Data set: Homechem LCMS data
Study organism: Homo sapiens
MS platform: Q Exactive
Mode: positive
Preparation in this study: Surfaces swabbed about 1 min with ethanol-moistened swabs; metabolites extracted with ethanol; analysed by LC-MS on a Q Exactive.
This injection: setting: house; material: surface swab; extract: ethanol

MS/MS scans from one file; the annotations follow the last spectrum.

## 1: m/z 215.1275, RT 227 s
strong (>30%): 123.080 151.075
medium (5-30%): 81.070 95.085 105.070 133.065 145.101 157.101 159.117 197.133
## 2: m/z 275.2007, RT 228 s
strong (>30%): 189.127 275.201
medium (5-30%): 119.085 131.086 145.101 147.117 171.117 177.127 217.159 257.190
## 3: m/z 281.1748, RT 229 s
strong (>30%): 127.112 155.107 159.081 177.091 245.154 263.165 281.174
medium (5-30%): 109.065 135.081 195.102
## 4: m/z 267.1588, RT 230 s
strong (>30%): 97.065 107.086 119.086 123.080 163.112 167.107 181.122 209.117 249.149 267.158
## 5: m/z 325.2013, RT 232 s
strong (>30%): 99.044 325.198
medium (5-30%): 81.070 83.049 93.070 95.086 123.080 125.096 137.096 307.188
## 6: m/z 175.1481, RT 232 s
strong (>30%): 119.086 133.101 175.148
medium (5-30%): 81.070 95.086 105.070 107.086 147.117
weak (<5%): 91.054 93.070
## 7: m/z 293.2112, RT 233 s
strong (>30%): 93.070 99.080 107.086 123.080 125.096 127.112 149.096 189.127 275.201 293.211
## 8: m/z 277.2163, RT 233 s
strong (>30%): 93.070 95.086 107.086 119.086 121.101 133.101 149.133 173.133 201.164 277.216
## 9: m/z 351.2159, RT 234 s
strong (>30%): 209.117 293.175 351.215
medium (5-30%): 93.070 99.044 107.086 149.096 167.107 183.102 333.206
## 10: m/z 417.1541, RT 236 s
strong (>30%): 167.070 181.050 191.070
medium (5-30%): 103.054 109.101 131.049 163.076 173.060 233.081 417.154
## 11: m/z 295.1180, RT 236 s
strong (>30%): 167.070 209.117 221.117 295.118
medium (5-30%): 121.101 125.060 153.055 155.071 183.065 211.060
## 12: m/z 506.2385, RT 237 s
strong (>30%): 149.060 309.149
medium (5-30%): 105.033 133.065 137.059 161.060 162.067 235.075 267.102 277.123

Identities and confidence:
1 (215.1275): Composition C11H19O4+; not identified further.
Peak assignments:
- 81.070 C6H9+
- 95.085 C7H11+
- 105.070 C8H9+
- 133.065 C9H9O+ loss of C2H10O3
- 151.075 C9H11O2+ loss of C2H8O2
2 (275.2007): Composition C18H27O2+; not identified further.
Peak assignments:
- 119.085 C9H11+
- 131.086 C10H11+
- 145.101 C11H13+
- 147.117 C11H15+
- 171.117 C13H15+
- 177.127 C12H17O+ loss of C6H10O
- 189.127 C13H17O+ loss of C5H10O
- 217.159 C15H21O+ loss of C3H6O
- 257.190 C18H25O+ loss of H2O
- 275.201 C18H27O2+ precursor
3 (281.1748): Composition C16H25O4+; not identified further.
Peak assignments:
- 109.065 C7H9O+
- 127.112 C8H15O+
- 155.107 C9H15O2+
- 177.091 C11H13O2+
- 195.102 C11H15O3+ loss of C5H10O
- 245.154 C16H21O2+ loss of 2 H2O
- 263.165 C16H23O3+ loss of H2O
- 281.174 C16H25O4+ precursor
4 (267.1588): Composition C15H23O4+; not identified further.
Peak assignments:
- 97.065 C6H9O+
- 107.086 C8H11+
- 119.086 C9H11+
- 163.112 C11H15O+
- 167.107 C10H15O2+
- 181.122 C11H17O2+ loss of C4H6O2
- 209.117 C12H17O3+ loss of C3H6O
- 249.149 C15H21O3+ loss of H2O
- 267.158 C15H23O4+ precursor
5 (325.2013): Unassigned.
6 (175.1481): Composition C13H19+; not identified further.
Candidates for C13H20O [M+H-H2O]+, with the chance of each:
- 2,5,5-trimethyl-1,3,6,7-tetrahydronaphthalen-2-ol, CC1(O)CC=C2C(=CCCC2(C)C)C1 12%
- CC1=CC2=CC(O)CC(C)(C)C2CC1 (in silico) 3%
- not listed 85%
Peak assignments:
- 81.070 C6H9+ loss of C7H10
- 91.054 C7H7+ loss of C6H12
- 93.070 C7H9+ loss of C6H10
- 95.086 C7H11+ loss of C6H8
- 105.070 C8H9+ loss of C5H10
- 107.086 C8H11+ loss of C5H8
- 119.086 C9H11+ loss of C4H8
- 133.101 C10H13+ loss of C3H6
- 147.117 C11H15+ loss of C2H4
- 175.148 C13H19+ precursor
7 (293.2112): Composition C18H29O3+; not identified further.
Peak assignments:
- 93.070 C7H9+
- 99.080 C6H11O+
- 107.086 C8H11+
- 127.112 C8H15O+
- 149.096 C10H13O+
- 189.127 C13H17O+
- 275.201 C18H27O2+ loss of H2O
- 293.211 C18H29O3+ precursor
8 (277.2163): Composition C18H29O2+; not identified further.
Peak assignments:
- 93.070 C7H9+
- 95.086 C7H11+
- 107.086 C8H11+
- 119.086 C9H11+
- 133.101 C10H13+
- 149.133 C11H17+
- 173.133 C13H17+
- 201.164 C15H21+ loss of C3H8O2
- 277.216 C18H29O2+ precursor
9 (351.2159): Composition C20H31O5+; not identified further.
Peak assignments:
- 93.070 C7H9+
- 99.044 C5H7O2+
- 107.086 C8H11+
- 149.096 C10H13O+
- 167.107 C10H15O2+
- 183.102 C10H15O3+
- 209.117 C12H17O3+
- 293.175 C17H25O4+ loss of C3H6O
- 333.206 C20H29O4+ loss of H2O
- 351.215 C20H31O5+ precursor
10 (417.1541): Composition C22H25O8+; not identified further. Likely class: Furanoid lignans.
Peak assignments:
- 103.054 C8H7+
- 109.101 C8H13+
- 131.049 C9H7O+
- 163.076 C10H11O2+
- 167.070 C9H11O3+
- 173.060 C11H9O2+
- 181.050 C9H9O4+
- 191.070 C11H11O3+
- 233.081 C13H13O4+
- 417.154 C22H25O8+ precursor
11 (295.1180): Tentative composition C15H19O6+.
Candidates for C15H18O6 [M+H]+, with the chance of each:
- Tutin, C=C(C)C1C2OC(=O)C1C1(O)C3OC3C3(CO3)C1(C)C2O 12%
- Corianin, C=C(C)C1C2OC(=O)C1C1(O)C3OC3C3(O)COC2C31C 4%
- not listed 84%
Peak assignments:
- 125.060 C7H9O2+
- 153.055 C8H9O3+
- 155.071 C8H11O3+
- 167.070 C9H11O3+
- 183.065 C9H11O4+
- 209.117 C12H17O3+ loss of C3H2O3
- 211.060 C10H11O5+ loss of C5H8O
- 221.117 C13H17O3+ loss of C2H2O3
- 295.118 C15H19O6+ precursor
12 (506.2385): Likely formula C26H32O9 ([M+NH4]+, ion C26H36NO9+).
Peak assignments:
- 105.033 C7H5O+
- 133.065 C9H9O+
- 137.059 C8H9O2+
- 149.060 C9H9O2+
- 161.060 C10H9O2+
- 235.075 C16H11O2+
- 267.102 C17H15O3+
- 277.123 C19H17O2+
- 309.149 C20H21O3+
